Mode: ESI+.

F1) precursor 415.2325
major (30-100%):
125.096 [C8H13O+], 97.102 [C7H13+], 189.112 [C9H17O4+], 227.127 [C12H19O4+], 415.232 [precursor]
moderate (5-30%):
83.086 [C6H11+], 107.086 [C8H11+], 171.101 [C9H15O3+], 126.099, 397.221 [C21H33O7+ loss of H2O], 135.080 [C9H11O+], 81.070 [C6H9+], 190.115, 153.091 [C9H13O2+]
What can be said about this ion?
Composition C21H35O8+; not identified further. Retention time: 243 s.

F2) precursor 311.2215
major (30-100%):
293.210 [C18H29O3+ loss of H2O], 149.023, 109.101 [C8H13+], 275.200 [C18H27O2+ loss of 2 H2O], 95.086 [C7H11+], 81.070 [C6H9+], 93.071, 99.081 [C6H11O+], 155.106 [C9H15O2+], 125.098, 107.086 [C8H11+]
moderate (5-30%):
151.112 [C10H15O+], 123.081 [C8H11O+], 133.101 [C10H13+]
Best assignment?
Composition C18H31O4+; not identified further. Retention time: 253 s.

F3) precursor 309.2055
major (30-100%):
99.044 [C5H7O2+], 127.112 [C8H15O+], 107.086 [C8H11+], 123.081 [C8H11O+], 125.096 [C8H13O+], 291.200, 109.102 [C8H13+], 109.065 [C7H9O+], 95.086 [C7H11+], 99.081 [C6H11O+], 81.070 [C6H9+], 151.112 [C10H15O+], 245.074, 93.070 [C7H9+]
Which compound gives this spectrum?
Composition C18H29O4+; not identified further. Retention time: 241 s.

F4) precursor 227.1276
major (30-100%):
227.127 [precursor], 125.096 [C8H13O+], 109.101 [C8H13+], 97.102 [C7H13+]
moderate (5-30%):
189.112 [C9H17O4+ loss of C3H2], 95.086 [C7H11+], 81.070 [C6H9+], 107.086 [C8H11+], 83.086 [C6H11+], 93.070 [C7H9+], 123.080 [C8H11O+], 167.070 [C9H11O3+ loss of C3H8O], 79.055 [C6H7+], 209.153
Identity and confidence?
Composition C12H19O4+; not identified further. May be an in-source fragment. Retention time: 238 s.

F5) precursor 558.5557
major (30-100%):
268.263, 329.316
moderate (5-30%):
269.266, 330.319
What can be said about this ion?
Unknown. Retention time: 295 s.

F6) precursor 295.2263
major (30-100%):
133.065 [C9H9O+], 277.220, 95.086 [C7H11+]
moderate (5-30%):
81.070 [C6H9+], 93.070 [C7H9+], 107.086 [C8H11+], 121.101 [C9H13+], 151.112 [C10H15O+], 109.103, 125.096 [C8H13O+], 135.117 [C10H15+], 133.101 [C10H13+], 99.082, 167.107 [C10H15O2+]
What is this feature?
Likely formula C18H30O3 ([M+H]+, ion C18H31O3+). Retention time: 291 s.

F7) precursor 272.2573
major (30-100%):
254.247 [C16H32NO+ loss of H2O], 230.247 [C14H32NO+ loss of C2H2O]
moderate (5-30%):
255.251, 240.232 [C15H30NO+ loss of CH4O], 224.237 [C15H30N+ loss of CH4O2], 211.205 [C14H27O+ loss of C2H7NO], 231.251, 236.237 [C16H30N+ loss of 2 H2O], 241.235, 95.086 [C7H11+], 81.070 [C6H9+], 83.086 [C6H11+]
minor (0-5%):
100.076 [C5H10NO+], 109.101 [C8H13+]
What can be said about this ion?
Best ion formula, uncertain: C16H34NO2+. Retention time: 277 s.

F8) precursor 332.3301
major (30-100%):
332.330 [precursor], 91.055 [C7H7+]
moderate (5-30%):
240.268 [C16H34N+ loss of C7H8], 241.271
minor (0-5%):
149.060, 92.058
Annotation?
Composition C23H42N+; not identified further. Class: Benzene and substituted derivatives. Retention time: 326 s.

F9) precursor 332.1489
major (30-100%):
149.060 [C9H9O2+]
moderate (5-30%):
150.063, 105.034 [C7H5O+ benzoyl]
What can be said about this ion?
[M+NH4]+ of C18H18O5: Diethylene glycol dibenzoate, O=C(OCCOCCOC(=O)c1ccccc1)c1ccccc1. Class: Benzene and substituted derivatives. Retention time: 302 s.
Candidates for C18H18O5 [M+NH4]+, with the chance of each: Diethylene glycol dibenzoate, O=C(OCCOCCOC(=O)c1ccccc1)c1ccccc1: 97%; something else: 3%

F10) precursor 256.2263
major (30-100%):
256.227 [precursor], 95.086 [C7H11+], 109.101 [C8H13+], 183.174 [C12H23O+ loss of C3H7NO], 85.102 [C6H13+]
moderate (5-30%):
200.201 [C12H26NO+ loss of C3H4O], 83.086 [C6H11+], 81.070 [C6H9+], 75.064, 212.201 [C13H26NO+ loss of C2H4O], 123.117 [C9H15+], 97.101 [C7H13+], 184.178, 96.089
Identity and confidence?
Composition C15H30NO2+; not identified further. Retention time: 260 s.
Candidates for C15H29NO2 [M+H]+, with the chance of each: N-(3-oxopropyl)dodecanamide, CCCCCCCCCCCC(=O)NCCC=O: 30%; N-(2-oxopropyl)dodecanamide, CCCCCCCCCCCC(=O)NCC(C)=O: 4%; something else: 66%

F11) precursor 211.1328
major (30-100%):
149.060 [C9H9O2+ loss of C3H10O], 81.034 [C5H5O+], 193.122 [C12H17O2+ loss of H2O], 95.050 [C6H7O+], 105.034 [C7H5O+], 83.086 [C6H11+], 81.070 [C6H9+], 211.136, 95.086 [C7H11+], 99.044 [C5H7O2+], 119.086 [C9H11+ loss of C3H8O3], 111.044 [C6H7O2+], 133.101 [C10H13+ loss of C2H6O3], 83.050 [C5H7O+]
Best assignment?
Composition C12H19O3+; not identified further. Retention time: 250 s.

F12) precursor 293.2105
major (30-100%):
293.211 [precursor]
moderate (5-30%):
81.070 [C6H9+], 95.086 [C7H11+], 151.112 [C10H15O+], 277.221, 275.205, 107.086 [C8H11+], 109.102 [C8H13+], 125.098, 121.101 [C9H13+], 93.070 [C7H9+], 95.049 [C6H7O+], 149.096 [C10H13O+], 119.086 [C9H11+]
What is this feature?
Composition C18H29O3+; not identified further. Retention time: 311 s.

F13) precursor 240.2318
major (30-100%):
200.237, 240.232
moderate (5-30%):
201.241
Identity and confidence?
Best ion formula, uncertain: C15H30NO+. Retention time: 274 s.

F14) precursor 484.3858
major (30-100%):
89.060 [C4H9O2+], 133.086 [C6H13O3+]
moderate (5-30%):
85.102 [C6H13+], 177.112 [C8H17O4+], 467.362, 327.200 [C14H31O8+], 121.065 [C8H9O+], 87.044 [C4H7O2+], 83.086 [C6H11+], 95.086 [C7H11+], 107.086 [C8H11+], 81.070 [C6H9+], 125.096 [C8H13O+], 93.070 [C7H9+]
What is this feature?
Likely formula C24H50O8 ([M+NH4]+, ion C24H54NO8+). Class: Organooxygen compounds. Retention time: 314 s.
Candidates for C24H50O8 [M+NH4]+, with the chance of each: CCCCCCCCCCOCCOCCOCCOCCOCCOCCOCCO: 50%; something else: 50%

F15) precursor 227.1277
major (30-100%):
227.127 [precursor], 109.101 [C8H13+], 95.086 [C7H11+], 97.102 [C7H13+], 125.096 [C8H13O+], 175.148, 81.070 [C6H9+], 83.086 [C6H11+]
moderate (5-30%):
189.112 [C9H17O4+ loss of C3H2], 193.159, 119.086 [C9H11+], 107.087, 133.101 [C10H13+ loss of C2H6O4], 93.071
Annotation?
Composition C12H19O4+; not identified further. May be an in-source fragment. Retention time: 244 s.

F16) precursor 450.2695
major (30-100%):
227.127 [C12H19O4+], 415.232 [C21H35O8+ loss of H2O + NH3], 189.112 [C9H17O4+], 245.138 [C12H21O5+], 125.096 [C8H13O+]
moderate (5-30%):
97.102 [C7H13+], 397.221 [C21H33O7+ loss of 2 H2O + NH3], 416.235, 228.131, 171.101 [C9H15O3+], 107.086 [C8H11+], 246.141, 83.086 [C6H11+], 190.115
Identity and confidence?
Best ion formula, uncertain: C21H40NO9+. Retention time: 243 s.

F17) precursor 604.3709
major (30-100%):
227.127 [C12H19O4+], 189.112 [C9H17O4+], 125.096 [C8H13O+], 399.237 [C21H35O7+], 97.102 [C7H13+]
moderate (5-30%):
109.101 [C8H13+], 415.232 [C21H35O8+], 569.332 [C30H49O10+ loss of H2O + NH3], 397.221 [C21H33O7+], 258.279 [C16H36NO+], 89.060 [C4H9O2+], 245.138 [C12H21O5+], 107.086 [C8H11+], 228.131
Annotation?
Composition C30H54NO11+; not identified further. Retention time: 307 s.

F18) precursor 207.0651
major (30-100%):
207.065 [precursor], 179.070 [C10H11O3+ loss of CO], 149.060 [C9H9O2+ loss of C2H2O2]
moderate (5-30%):
164.047 [C9H8O3+•], 147.044 [C9H7O2+ loss of C2H4O2], 121.065 [C8H9O+ loss of C3H2O3], 119.049 [C8H7O+ loss of C3H4O3], 151.075 [C9H11O2+ loss of C2O2], 84.960, 177.055 [C10H9O3+ loss of CH2O], 91.055 [C7H7+], 106.042 [C7H6O+•], 192.041 [C10H8O4+•], 149.096
Which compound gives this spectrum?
Composition C11H11O4+; not identified further. Retention time: 241 s.

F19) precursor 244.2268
major (30-100%):
244.227 [precursor], 227.200 [C14H27O2+ loss of NH3], 95.086 [C7H11+]
moderate (5-30%):
226.216 [C14H28NO+ loss of H2O], 109.101 [C8H13+], 85.102 [C6H13+], 228.204, 183.174 [C12H23O+ loss of C2H7NO], 81.070 [C6H9+], 83.086 [C6H11+]
minor (0-5%):
123.117 [C9H15+], 97.101 [C7H13+]
What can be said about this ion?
Composition C14H30NO2+; not identified further. Class: Organonitrogen compounds. Retention time: 297 s.

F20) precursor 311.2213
major (30-100%):
293.211 [C18H29O3+ loss of H2O]
moderate (5-30%):
294.214, 268.263, 81.070 [C6H9+], 95.086 [C7H11+], 109.101 [C8H13+], 125.096 [C8H13O+], 275.200 [C18H27O2+ loss of 2 H2O], 97.101 [C7H13+], 107.086 [C8H11+], 93.071, 83.086 [C6H11+], 99.081 [C6H11O+], 121.103
Annotation?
Composition C18H31O4+; not identified further. Retention time: 310 s.

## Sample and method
Listed for the study as a whole: Homo sapiens, environmental samples
Acquired on: Orbitrap (Q-Exactive)
Preparation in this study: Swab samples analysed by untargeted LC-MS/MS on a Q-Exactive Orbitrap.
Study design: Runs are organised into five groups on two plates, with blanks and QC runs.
Material: swab
Repository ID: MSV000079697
